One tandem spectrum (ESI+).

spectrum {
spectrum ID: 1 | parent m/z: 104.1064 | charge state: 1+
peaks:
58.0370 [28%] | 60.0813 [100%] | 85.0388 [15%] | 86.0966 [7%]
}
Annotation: The ion is C5H14NO+. Confidence 0.95. tR 1.9 min.
Peak formulas, by exact mass: 60.0813 C3H10N+ loss of C2H4O; 86.0966 C5H12N+ loss of H2O

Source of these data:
Instrument: LTQ Orbitrap Velos (Thermo Scientific)
Preparation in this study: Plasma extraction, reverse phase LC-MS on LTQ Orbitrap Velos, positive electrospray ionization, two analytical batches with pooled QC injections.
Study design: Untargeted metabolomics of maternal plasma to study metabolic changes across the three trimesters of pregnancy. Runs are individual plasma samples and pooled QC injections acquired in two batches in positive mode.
Run type: pooled QC
Data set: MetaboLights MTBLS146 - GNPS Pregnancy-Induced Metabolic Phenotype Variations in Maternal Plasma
